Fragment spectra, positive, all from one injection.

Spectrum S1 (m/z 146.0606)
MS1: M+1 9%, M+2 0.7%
116.0500 | 6 C8H6N+ (CH2O lost)
117.0573 | 30 C8H7N+•
118.0650 | 100 C8H8N+ (CO lost)
119.0682 | 4
128.0578 | 5
129.0648 | 4
132.8805 | 5
The ion is C9H8NO+. Estimated probability 1.00. tR 4.5 min. Collision energy 15.

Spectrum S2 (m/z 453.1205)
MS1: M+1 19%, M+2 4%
159.0281 | 100 C5H4N4NaO+
160.0317 | 6
317.0794 | 8
317.0873 | 4
453.1214 | 85 precursor
C16H22N4NaO10+; most likely C16H22N4O10 as [M+Na]+. No structure assigned. Estimated probability 0.96. tR 3.1 min. Collision energy 15.

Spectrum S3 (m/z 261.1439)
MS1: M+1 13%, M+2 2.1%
100.0760 | 6 C5H10NO+ (C6H11NO4 lost)
215.1390 | 100 C10H19N2O3+ (CH2O2 lost)
216.1418 | 15
261.1443 | 48 precursor
C11H21N2O5+; most likely C11H20N2O5 as [M+H]+. No structure assigned. Estimated probability 0.76. tR 1.9 min. Collision energy 15.

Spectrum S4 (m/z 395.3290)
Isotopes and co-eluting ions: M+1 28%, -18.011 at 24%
105.0704 | 44 C8H9+
119.0862 | 41 C9H11+
131.0863 | 34 C10H11+
133.1019 | 27 C10H13+
143.0859 | 48 C11H11+
145.1018 | 79 C11H13+
147.1174 | 27 C11H15+
157.1013 | 33 C12H13+
159.1172 | 54 C12H15+
169.1015 | 24 C13H13+
171.1173 | 34 C13H15+
173.1328 | 26 C13H17+
185.1332 | 28 C14H17+
199.1485 | 36 C15H19+ (C13H24O lost)
239.1786 | 26
253.1952 | 38 C19H25+ (C9H18O lost)
377.3184 | 31
395.3293 | 100 precursor
The ion is C28H43O+. Estimated probability 1.00. tR 11.8 min. Collision energy 15.

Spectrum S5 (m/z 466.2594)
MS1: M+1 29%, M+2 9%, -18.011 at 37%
105.0703 | 36 C8H9+
119.0858 | 40 C9H11+
126.0226 | 82 C2H8NO3S+
131.0863 | 50 C10H11+
133.1013 | 42 C10H13+
145.1023 | 44 C11H13+
147.1176 | 30 C11H15+
159.1176 | 65 C12H15+
161.1324 | 38 C12H17+
171.1171 | 31 C13H15+
173.1331 | 34 C13H17+
185.1327 | 37 C14H17+
199.1479 | 32 C15H19+
281.2256 | 98 C21H29+ (C4H11NO5S lost)
305.2259 | 60 C23H29+ (C2H11NO5S lost)
323.2364 | 100 C23H31O+ (C2H9NO4S lost)
341.2464 | 43
448.2498 | 35
The ion is C25H40NO5S+. Estimated probability 0.99. tR 10.1 min. Collision energy 15.

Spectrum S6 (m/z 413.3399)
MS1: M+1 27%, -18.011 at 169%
105.0705 | 94 C8H9+
119.0857 | 59 C9H11+
129.0687 | 44
131.0856 | 72 C10H11+
133.1009 | 52 C10H13+
143.0867 | 51 C11H11+
145.1014 | 87 C11H13+
146.1040 | 41
157.1038 | 46
159.1180 | 100 C12H15+
161.1321 | 46 C12H17+
169.1036 | 37
171.1165 | 65 C13H15+
185.1318 | 55
187.1471 | 40
199.1473 | 52
253.1918 | 40
397.3099 | 71 C27H41O2+ (CH4 lost)
The ion is C28H45O2+. Estimated probability 1.00. tR 11.9 min. Collision energy 15.

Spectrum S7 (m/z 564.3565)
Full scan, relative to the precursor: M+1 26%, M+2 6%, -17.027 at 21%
120.0812 | 9
129.1037 | 8
133.0867 | 100 C6H13O3+
134.0891 | 6
175.0979 | 7
177.1118 | 32 C8H17O4+
178.1150 | 10
221.1400 | 12
330.0721 | 30
331.0759 | 14
351.1324 | 6
412.0459 | 7
442.1228 | 6
526.3764 | 7
547.3253 | 59
547.3356 | 44 C24H51O13+ (NH3 lost)
548.3299 | 30 C23H50NO13+ (CH4 lost)
564.3511 | 8
The ion is C24H54NO13+. Class: Organooxygen compounds. Estimated probability 0.93. tR 8.9 min. Collision energy 15.

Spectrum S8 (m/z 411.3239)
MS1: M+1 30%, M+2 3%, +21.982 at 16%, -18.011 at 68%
105.0704 | 43 C8H9+
117.0702 | 24 C9H9+
119.0863 | 44 C9H11+
131.0852 | 34 C10H11+
133.1010 | 24 C10H13+
143.0861 | 52 C11H11+
145.1018 | 70 C11H13+
157.1010 | 58 C12H13+
159.1172 | 52 C12H15+
169.1008 | 25 C13H13+
173.1319 | 26 C13H17+
183.1167 | 32 C14H15+
185.1322 | 23 C14H17+
197.1339 | 30 C15H17+
199.1485 | 34 C15H19+
211.1467 | 22
253.1940 | 31
411.3245 | 100 precursor
The ion is C28H43O2+. Estimated probability 0.99. tR 11.2 min. Collision energy 15.

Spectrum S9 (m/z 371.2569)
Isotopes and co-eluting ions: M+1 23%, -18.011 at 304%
105.0703 | 35 C8H9+
129.0697 | 28 C10H9+
131.0862 | 34 C10H11+
143.0853 | 41 C11H11+
145.1019 | 53 C11H13+
155.0859 | 31 C12H11+
157.1020 | 35 C12H13+
159.1172 | 42 C12H15+
169.1004 | 29
183.1167 | 29 C14H15+ (C10H20O3 lost)
197.1320 | 34 C15H17+ (C9H18O3 lost)
211.1483 | 31 C16H19+ (C8H16O3 lost)
237.1634 | 72 C18H21+ (C6H14O3 lost)
252.1869 | 55 C19H24+•
253.1921 | 32
353.2471 | 100 C24H33O2+ (H2O lost)
354.2493 | 35
371.2570 | 59 precursor
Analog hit: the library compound | CC(C=CC(=O)O)C1CCC2C3C(O)CC4CC(O)CCC4(C)C3CCC12C | [M+H-H2O]+ | delta -2.0157 | -H2. Ion formula C24H35O3+. Treat the relationship as a lead only. tR 11.3 min. Collision energy 15.

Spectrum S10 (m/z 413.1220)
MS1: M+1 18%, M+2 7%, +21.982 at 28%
119.0359 | 6 C5H3N4+
130.0500 | 7 C5H8NO3+
136.0620 | 100 C5H6N5+
137.0653 | 6
162.0237 | 6
C15H21N6O6S+; most likely C15H20N6O6S as [M+H]+. No structure assigned. Class: 5'-deoxyribonucleosides. Estimated probability 0.97. tR 4.0 min. Collision energy 15.
Chance of each structure for C15H20N6O6S [M+H]+: CC(=O)NC(CSCC1OC(n2cnc3c(N)ncnc32)C(O)C1O)C(=O)O (in silico): 0.22; something else: 0.78

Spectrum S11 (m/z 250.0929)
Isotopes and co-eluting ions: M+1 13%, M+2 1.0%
119.0356 | 17 C5H3N4+ (C5H9NO3 lost)
136.0623 | 100 C5H6N5+ (C5H6O3 lost)
137.0651 | 6
The ion is C10H12N5O3+. This ion alone may not settle the call. Estimated probability 0.95. tR 3.2 min. Collision energy 15.

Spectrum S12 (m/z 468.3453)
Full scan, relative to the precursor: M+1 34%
105.0704 | 48 C8H9+
107.0858 | 66 C8H11+
119.0863 | 63 C9H11+
131.0860 | 73 C10H11+
133.1017 | 81 C10H13+
143.0857 | 55 C11H11+
145.1020 | 100 C11H13+
147.1171 | 49 C11H15+
157.1015 | 61 C12H13+
159.1162 | 85
171.1156 | 47
173.1318 | 51
197.1326 | 44 C15H17+
199.1505 | 45
209.1319 | 74 C16H17+
337.2505 | 92
453.2970 | 89
468.3459 | 63 precursor
The ion is C30H46NO3+. Estimated probability 0.99. tR 11.7 min. Collision energy 15.

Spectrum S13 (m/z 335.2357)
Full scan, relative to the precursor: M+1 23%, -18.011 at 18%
143.0863 | 31 C11H11+ (C13H20O lost)
155.0862 | 32 C12H11+ (C12H20O lost)
157.1008 | 26 C12H13+ (C12H18O lost)
169.1010 | 46 C13H13+ (C11H18O lost)
179.0857 | 40 C14H11+ (C10H20O lost)
181.1003 | 30
183.1158 | 38
193.1006 | 42 C15H13+ (C9H18O lost)
194.1083 | 27
195.1162 | 40
207.1171 | 33 C16H15+ (C8H16O lost)
209.1326 | 100 C16H17+ (C8H14O lost)
223.1485 | 28 C17H19+ (C7H12O lost)
235.1477 | 52 C18H19+ (C6H12O lost)
249.1631 | 29 C19H21+ (C5H10O lost)
261.1628 | 34
317.2254 | 53 C24H29+ (H2O lost)
335.2360 | 99 precursor
Best ion formula, uncertain: C24H31O+. Possibly formed in the source. Estimated probability 0.65. tR 10.6 min. Collision energy 15.

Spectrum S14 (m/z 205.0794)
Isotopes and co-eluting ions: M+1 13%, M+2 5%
106.0663 | 11 C7H8N+ (C4H5NS lost)
131.0614 | 13 C8H7N2+ (C3H6S lost)
163.0325 | 50 C8H7N2S+ (C3H6 lost)
164.0401 | 100 C8H8N2S+•
165.0428 | 13
166.0356 | 5
205.0806 | 5 precursor
C11H13N2S+; most likely C11H12N2S as [M+H]+. No structure assigned. Estimated probability 0.98. tR 9.5 min. Collision energy 15.
Chance of each structure for C11H12N2S [M+H]+: 6-methyl-2-prop-2-enylsulfanyl-1H-benzimidazole, C=CCSc1nc2ccc(C)cc2[nH]1: 0.25; 4-methyl-2-prop-2-enylsulfanyl-1H-benzimidazole, C=CCSc1nc2c(C)cccc2[nH]1: 0.04; something else: 0.71

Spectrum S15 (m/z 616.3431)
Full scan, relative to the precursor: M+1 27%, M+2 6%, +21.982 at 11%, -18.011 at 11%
122.0607 | 10 C7H8NO+
140.0714 | 8 C7H10NO2+
188.0917 | 23 C8H14NO4+
220.0371 | 8 C7H11NO5P+
313.2731 | 100 C19H37O3+
314.2765 | 21
514.2913 | 24
515.2950 | 6
532.3010 | 32
533.3038 | 9
C27H55NO12P+; most likely C27H54NO12P as [M+H]+. No structure assigned. Class: Glycerophospholipids. Estimated probability 0.91. tR 12.7 min. Collision energy 15.
Chance of each structure for C27H54NO12P [M+H]+: CCCCCCCCCCCCCCCC(=O)OCC(O)COP(=O)(O)OCCNCC1(O)OCC(O)C(O)C1O: 0.41; CCCCCCCCCCCCCCCC(=O)OC(CO)COP(=O)(O)OCCNCC1(O)OCC(O)C(O)C1O: 0.13; something else: 0.46

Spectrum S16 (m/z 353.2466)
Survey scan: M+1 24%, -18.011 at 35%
105.0705 | 42 C8H9+
128.0628 | 43 C10H8+•
142.0778 | 41 C11H10+•
143.0859 | 100 C11H11+
145.1017 | 58 C11H13+
155.0859 | 83 C12H11+ (C12H22O2 lost)
157.1013 | 75 C12H13+ (C12H20O2 lost)
159.1171 | 54 C12H15+ (C12H18O2 lost)
169.1013 | 96 C13H13+ (C11H20O2 lost)
170.1079 | 39
171.1166 | 46 C13H15+ (C11H18O2 lost)
181.1015 | 52 C14H13+ (C10H20O2 lost)
183.1169 | 69 C14H15+ (C10H18O2 lost)
197.1318 | 51
209.1325 | 44 C16H17+ (C8H16O2 lost)
225.1634 | 46 C17H21+ (C7H12O2 lost)
235.1480 | 83 C18H19+ (C6H14O2 lost)
353.2466 | 56 precursor
The ion is C24H33O2+. Estimated probability 0.99. tR 11.2 min. Collision energy 15.

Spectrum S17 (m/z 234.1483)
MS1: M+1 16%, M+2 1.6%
103.0554 | 42 C8H7+ (C6H13NO2 lost)
105.0693 | 52 C8H9+ (C6H11NO2 lost)
115.0544 | 38 C9H7+ (C5H13NO2 lost)
120.0808 | 32 C8H10N+ (C6H10O2 lost)
122.0608 | 39 C7H8NO+ (C7H12O lost)
127.0523 | 29
127.0555 | 71 C10H7+ (C4H13NO2 lost)
133.0536 | 52
133.0647 | 54 C9H9O+ (C5H11NO lost)
144.0783 | 30
146.0601 | 27 C9H8NO+ (C5H12O lost)
147.0689 | 39 C9H9NO+•
148.0755 | 100 C9H10NO+ (C5H10O lost)
173.0830 | 26 C11H11NO+•
176.1107 | 29
188.1066 | 62 C12H14NO+ (C2H6O lost)
192.1370 | 40
216.1387 | 46 C14H18NO+ (H2O lost)
The ion is C14H20NO2+. Estimated probability 0.99. tR 7.3 min. Collision energy 15.

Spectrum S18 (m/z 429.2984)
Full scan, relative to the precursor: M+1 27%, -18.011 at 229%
105.0698 | 57 C8H9+
107.0862 | 38 C8H11+
119.0858 | 61 C9H11+
131.0859 | 62 C10H11+
133.1017 | 57 C10H13+
145.1015 | 100 C11H13+
147.1168 | 63 C11H15+
157.1008 | 70 C12H13+
159.1167 | 66 C12H15+
183.1165 | 37 C14H15+
185.1335 | 76 C14H17+
199.1493 | 53 C15H19+
213.1640 | 71 C16H21+
253.1949 | 62 C19H25+ (C8H16O4 lost)
395.3290 | 70
411.2839 | 36
411.2928 | 41
414.3719 | 49
The ion is C27H41O4+. Estimated probability 0.97. tR 11.8 min. Collision energy 15.

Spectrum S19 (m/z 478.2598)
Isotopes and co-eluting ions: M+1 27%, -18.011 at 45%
105.0704 | 23 C8H9+
119.0860 | 22 C9H11+
126.0226 | 100 C2H8NO3S+
131.0861 | 17 C10H11+
133.1015 | 21 C10H13+
145.1016 | 24 C11H13+
147.1173 | 26 C11H15+
157.1014 | 21 C12H13+
159.1172 | 41 C12H15+
161.1329 | 23 C12H17+
173.1328 | 16 C13H17+
185.1326 | 17 C14H17+
199.1481 | 21 C15H19+
213.1633 | 18 C16H21+
319.2414 | 37 C24H31+ (C2H9NO5S lost)
337.2519 | 75 C24H33O+ (C2H7NO4S lost)
355.2623 | 33 C24H35O2+ (C2H5NO3S lost)
462.2660 | 47
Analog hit: taurohyocholic acid | CC(CCC(=O)NCCS(=O)(=O)O)C1CCC2C3C(O)C(O)C4CC(O)CCC4(C)C3CCC12C | [M+H-2H2O]+ | delta -2.0157 | -H2. Ion formula C26H40NO5S+. The scaffold is a hypothesis. tR 10.2 min. Collision energy 15.

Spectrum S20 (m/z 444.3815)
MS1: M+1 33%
105.0703 | 13 C8H9+
119.0868 | 12 C9H11+
143.0863 | 13 C11H11+
145.1017 | 18 C11H13+
147.1178 | 10 C11H15+
157.1013 | 12 C12H13+
159.1167 | 20 C12H15+
171.1172 | 10 C13H15+
183.1158 | 11
185.1329 | 12 C14H17+
199.1485 | 9 C15H19+
209.1311 | 9
262.2165 | 12 C17H28NO+ (C12H22O lost)
337.2542 | 10
426.3700 | 10
428.3874 | 14
429.2621 | 12
444.3819 | 100 precursor
Best ion formula, uncertain: C29H50NO2+. Estimated probability 0.54. tR 11.0 min. Collision energy 15.

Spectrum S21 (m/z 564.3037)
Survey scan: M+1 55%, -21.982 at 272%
125.0005 | 11
146.9815 | 12 C2H5NaO4P+
155.0101 | 7
184.0736 | 100
341.3043 | 28 C21H41O3+
342.3061 | 5
381.2381 | 14
382.2418 | 5
505.2288 | 37
506.2326 | 11
564.3033 | 10 precursor
The ion is C28H48NNaO7P+. Class: Glycerophospholipids. Estimated probability 0.94. tR 12.2 min. Collision energy 15.

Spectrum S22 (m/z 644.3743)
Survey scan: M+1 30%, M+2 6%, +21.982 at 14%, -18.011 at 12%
122.0606 | 8 C7H8NO+
140.0715 | 8 C7H10NO2+
184.0742 | 5 C5H15NO4P+
188.0916 | 19 C8H14NO4+
220.0366 | 9 C7H11NO5P+
283.0192 | 4
341.3046 | 100 C21H41O3+
342.3075 | 19
542.3217 | 21
543.3242 | 7
560.3324 | 39
561.3352 | 11
590.3419 | 5
C29H59NO12P+; most likely C29H58NO12P as [M+H]+. No structure assigned. Class: Glycerophospholipids. Estimated probability 0.95. tR 13.3 min. Collision energy 15.
Chance of each structure for C29H58NO12P [M+H]+: CCCCCCCCCCCCCCCCCC(=O)OCC(O)COP(=O)(O)OCCNCC1(O)OCC(O)C(O)C1O: 0.32; CCCCCCCCCCCCCCCCCC(=O)OC(CO)COP(=O)(O)OCCNCC1(O)OCC(O)C(O)C1O: 0.17; something else: 0.51

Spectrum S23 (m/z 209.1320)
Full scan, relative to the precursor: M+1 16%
128.0624 | 4
141.0705 | 4 C11H9+ (C5H8 lost)
152.0626 | 12 C12H8+•
153.0692 | 10 C12H9+ (C4H8 lost)
155.0852 | 6 C12H11+ (C4H6 lost)
165.0699 | 32 C13H9+ (C3H8 lost)
166.0760 | 11
167.0857 | 8 C13H11+ (C3H6 lost)
169.1004 | 5
178.0780 | 57
179.0854 | 100 C14H11+ (C2H6 lost)
180.0895 | 19
181.1011 | 10 C14H13+ (C2H4 lost)
192.0930 | 5
193.1007 | 15 C15H13+ (CH4 lost)
194.1083 | 19
195.1125 | 6
209.1324 | 19 precursor
Best ion formula, uncertain: C16H17+. This ion alone may not settle the call. Estimated probability 0.73. tR 10.7 min. Collision energy 15.

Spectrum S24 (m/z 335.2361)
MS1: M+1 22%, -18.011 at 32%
105.0704 | 26 C8H9+
143.0855 | 29 C11H11+ (C13H20O lost)
145.1018 | 23 C11H13+ (C13H18O lost)
155.0867 | 28 C12H11+ (C12H20O lost)
157.1006 | 34 C12H13+ (C12H18O lost)
159.1166 | 27 C12H15+ (C12H16O lost)
169.1008 | 28 C13H13+ (C11H18O lost)
179.0855 | 25 C14H11+ (C10H20O lost)
181.1002 | 26
183.1168 | 29 C14H15+ (C10H16O lost)
185.1332 | 28 C14H17+ (C10H14O lost)
194.1084 | 26
209.1328 | 100 C16H17+ (C8H14O lost)
223.1486 | 24 C17H19+ (C7H12O lost)
227.1421 | 43
317.2251 | 28
319.2406 | 32
335.2355 | 38 precursor
The ion is C24H31O+. Estimated probability 0.90. tR 11.3 min. Collision energy 15.

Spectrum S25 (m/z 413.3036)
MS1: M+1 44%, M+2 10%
105.0705 | 37 C8H9+
107.0860 | 16 C8H11+
119.0860 | 23 C9H11+
131.0865 | 21 C10H11+
133.1015 | 21 C10H13+
143.0858 | 24 C11H11+
145.1018 | 37 C11H13+
147.1173 | 20 C11H15+
157.1011 | 19 C12H13+
159.1176 | 38 C12H15+
161.1326 | 18 C12H17+
171.1174 | 24 C13H15+
173.1325 | 17 C13H17+
199.1481 | 17 C15H19+
213.1636 | 25 C16H21+
253.1947 | 20 C19H25+ (C8H16O3 lost)
396.3257 | 15
413.3040 | 100 precursor
The ion is C27H41O3+. Estimated probability 1.00. tR 11.6 min. Collision energy 15.

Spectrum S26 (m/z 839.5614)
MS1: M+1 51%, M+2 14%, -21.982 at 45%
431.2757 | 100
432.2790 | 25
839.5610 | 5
The ion is C48H80NaO10+. Class: Steroids and steroid derivatives. Estimated probability 1.00. tR 11.6 min. Collision energy 15.

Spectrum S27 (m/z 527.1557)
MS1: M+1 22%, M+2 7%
136.0614 | 1
244.0924 | 1
259.9219 | 1
288.0431 | 1
305.0783 | 3
347.0873 | 2
347.0944 | 7 C12H20NaO10+ (C6H12O6 lost)
347.1021 | 1
365.0968 | 2
365.1067 | 9 C12H22NaO11+ (C6H10O5 lost)
365.1192 | 1
467.1239 | 2
467.1393 | 2 C16H28NaO14+ (C2H4O2 lost)
468.1407 | 3
470.1940 | 1
490.9452 | 1
524.7082 | 1
527.1561 | 100 precursor
The ion is C18H32NaO16+. Estimated probability 1.00. tR 2.3 min. Collision energy 15.

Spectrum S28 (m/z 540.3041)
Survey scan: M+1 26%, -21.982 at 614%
104.1074 | 38 C5H14NO+
125.0007 | 17
146.9832 | 5
184.0734 | 100
185.0779 | 6
481.2298 | 66
482.2333 | 14
524.3099 | 5
540.3057 | 5 precursor
The ion is C26H48NNaO7P+. Class: Glycerophospholipids. Estimated probability 0.99. tR 12.3 min. Collision energy 15.

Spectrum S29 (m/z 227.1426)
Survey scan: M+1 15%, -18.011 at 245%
115.0546 | 37 C9H7+ (C7H12O lost)
128.0627 | 71 C10H8+•
129.0706 | 38 C10H9+ (C6H10O lost)
141.0704 | 92 C11H9+ (C5H10O lost)
142.0774 | 87 C11H10+•
143.0855 | 42 C11H11+ (C5H8O lost)
152.0624 | 45 C12H8+•
153.0698 | 59 C12H9+ (C4H10O lost)
155.0856 | 87 C12H11+ (C4H8O lost)
156.0936 | 30 C12H12+•
157.1012 | 70 C12H13+ (C4H6O lost)
165.0667 | 30
167.0854 | 50 C13H11+ (C3H8O lost)
169.1001 | 38
178.0780 | 36
179.0858 | 100 C14H11+ (C2H8O lost)
183.1179 | 47 C14H15+ (C2H4O lost)
227.1427 | 34 precursor
Best ion formula, uncertain: C16H19O+. Estimated probability 0.75. tR 10.7 min. Collision energy 15.

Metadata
Mass spectrometer: Waters SYNAPT G2-S
